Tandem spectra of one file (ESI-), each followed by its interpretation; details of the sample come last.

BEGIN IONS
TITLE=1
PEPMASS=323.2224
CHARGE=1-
59.0138 11 C2H3O2-
123.0453 5 C7H7O2-
123.0817 7 C8H11O-
139.1130 4 C9H15O- (loss of C10H16O3)
152.0841 3
153.0922 4 C9H13O2- (loss of C10H18O2)
177.1284 5 C12H17O- (loss of C7H14O3)
195.1390 13 C12H19O2- (loss of C7H12O2)
221.1180 24 C13H17O3- (loss of C6H14O)
221.1517 5
253.1442 25 C14H21O4- (loss of C5H10)
254.1501 5
273.1855 3
291.1964 55 C18H27O3- (loss of CH4O)
292.1996 5
305.2109 15
308.1993 5
323.2223 100 C19H31O4- (precursor)
END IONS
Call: Likely formula C19H32O4 ([M-H]-, ion C19H31O4-). Energy setting: 27.5.

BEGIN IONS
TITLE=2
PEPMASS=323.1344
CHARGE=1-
59.0137 100 C2H3O2-
71.0137 19 C3H3O2-
85.0295 5 C4H5O2-
89.0244 20 C3H5O3-
101.0244 11 C4H5O3-
113.0245 8 C5H5O3-
119.0350 10 C4H7O4-
123.0449 2
133.0296 2
143.0712 12 C7H11O3- (loss of C6H12O6)
151.0398 7 C8H7O3- (loss of C5H16O6)
161.0456 2
177.0196 3
179.0562 3
195.0296 3
323.1342 70 C13H23O9- (precursor)
END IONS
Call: Likely formula C13H24O9 ([M-H]-, ion C13H23O9-). Energy setting: 27.5.

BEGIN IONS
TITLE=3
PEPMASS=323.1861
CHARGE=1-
59.0138 31 C2H3O2-
97.0659 56 C6H9O-
109.0658 46 C7H9O-
123.0815 7 C8H11O-
125.0972 50 C8H13O- (loss of C10H14O4)
135.0815 29 C9H11O- (loss of C9H16O4)
161.0607 29 C10H9O2- (loss of C8H18O3)
163.1128 15 C11H15O- (loss of C7H12O4)
181.1232 8 C11H17O2- (loss of C7H10O3)
207.1024 46 C12H15O3- (loss of C6H12O2)
223.1330 8
225.1130 43 C12H17O4- (loss of C6H10O)
277.1809 8 C17H25O3- (loss of CH2O2)
279.1599 54 C16H23O4- (loss of C2H4O)
287.1653 31 C18H23O3- (loss of 2 H2O)
305.1755 100 C18H25O4- (loss of H2O)
306.1790 9
323.1855 16 C18H27O5- (precursor)
END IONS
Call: Ion formula C18H27O5-; adduct and structure open. Energy setting: 27.5.

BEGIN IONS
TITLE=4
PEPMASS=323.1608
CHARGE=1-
59.0137 4 C2H3O2-
70.0297 8 C3H4NO-
71.0138 8 C3H3O2-
96.0090 5 C4H2NO2-
96.9601 4
114.0196 17 C4H4NO3-
162.1288 5 C11H16N- (loss of C5H7NO5)
164.1443 25 C11H18N- (loss of C5H5NO5)
190.1235 22 C12H16NO- (loss of C4H7NO4)
191.1269 2
208.1340 100 C12H18NO2- (loss of C4H5NO3)
209.1376 7
279.1715 5 C15H23N2O3- (loss of CO2)
323.1606 45 C16H23N2O5- (precursor)
END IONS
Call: Likely formula C16H24N2O5 ([M-H]-, ion C16H23N2O5-). Energy setting: 27.5.

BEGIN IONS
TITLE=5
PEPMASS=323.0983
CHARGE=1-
58.0059 5
59.0138 100 C2H3O2-
69.0345 5 C4H5O-
71.0138 67 C3H3O2-
73.0293 8 C3H5O2-
83.0136 5 C4H3O2-
85.0294 17 C4H5O2-
89.0244 56 C3H5O3-
96.9600 7
97.0295 8 C5H5O2-
101.0244 40 C4H5O3-
113.0245 21 C5H5O3-
119.0349 24 C4H7O4-
125.0245 20 C6H5O3- (loss of C6H14O7)
131.0349 6 C5H7O4- (loss of C7H12O6)
143.0348 5 C6H7O4- (loss of C6H12O6)
161.0451 6 C6H9O5- (loss of C6H10O5)
221.0658 5
END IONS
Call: Likely formula C12H20O10 ([M-H]-, ion C12H19O10-). Energy setting: 27.5.

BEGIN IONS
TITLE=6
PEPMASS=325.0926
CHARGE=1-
59.0137 5 C2H3O2-
71.0138 4 C3H3O2-
72.9930 5 C2HO3-
73.0295 4 C3H5O2-
75.0087 33 C2H3O3-
81.0346 5 C5H5O-
87.0086 3
99.0089 5 C4H3O3-
99.0451 5 C5H7O2-
119.0503 40 C8H7O-
143.0350 9 C6H7O4- (loss of C9H10O4)
161.0453 11 C6H9O5- (loss of C9H8O3)
163.0401 57 C9H7O3- (loss of C6H10O5)
164.0438 3
179.0561 100 C6H11O6- (loss of C9H6O2)
180.0585 3
325.0929 11 C15H17O8- (precursor)
END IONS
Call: Likely formula C15H18O8 ([M-H]-, ion C15H17O8-). Energy setting: 27.5.

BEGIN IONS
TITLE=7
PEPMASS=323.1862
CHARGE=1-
57.0344 22 C3H5O-
59.0137 55 C2H3O2-
71.0502 100 C4H7O-
81.0346 21 C5H5O-
95.0502 56 C6H7O-
109.0659 46 C7H9O-
125.0971 19 C8H13O- (loss of C10H14O4)
135.0816 43 C9H11O- (loss of C9H16O4)
147.0454 17 C9H7O2- (loss of C9H20O3)
165.0914 35
189.1283 41 C13H17O- (loss of C5H10O4)
205.1588 17
237.1484 65
243.1756 40 C17H23O- (loss of CH4O4)
249.1488 38
287.1648 83
305.1754 88
305.2112 25
END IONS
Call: Ion formula C18H27O5-; adduct and structure open. Energy setting: 27.5.

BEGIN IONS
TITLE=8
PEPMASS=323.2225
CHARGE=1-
59.0138 9 C2H3O2-
107.0868 2 C8H11-
139.1126 3 C9H15O- (loss of C10H16O3)
153.0920 2
153.1284 2 C10H17O- (loss of C9H14O3)
167.1078 2 C10H15O2- (loss of C9H16O2)
171.1031 2 C9H15O3- (loss of C10H16O)
181.1234 4 C11H17O2- (loss of C8H14O2)
197.1181 6 C11H17O3- (loss of C8H14O)
207.1386 2 C13H19O2- (loss of C6H12O2)
213.1127 2 C11H17O4- (loss of C8H14)
247.2057 5
273.1868 3 C18H25O2- (loss of CH6O2)
291.1965 55 C18H27O3- (loss of CH4O)
292.2001 4
305.2120 2 C19H29O3- (loss of H2O)
308.1983 6
323.2224 100 C19H31O4- (precursor)
END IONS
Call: Likely formula C19H32O4 ([M-H]-, ion C19H31O4-). Energy setting: 27.5.
Possible structures for C19H32O4 [M-H]- (probability): 9-methoxy-10-oxooctadeca-12,15-dienoic acid, CCC=CCC=CCC(=O)C(CCCCCCCC(=O)O)OC, p=0.21 | not listed, p=0.79

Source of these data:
Species named by the depositors: Coffea arabica
MS platform: Q Exactive
Project: Reference metabolome of Coffea arabica, several tissues, redundant spectra removed
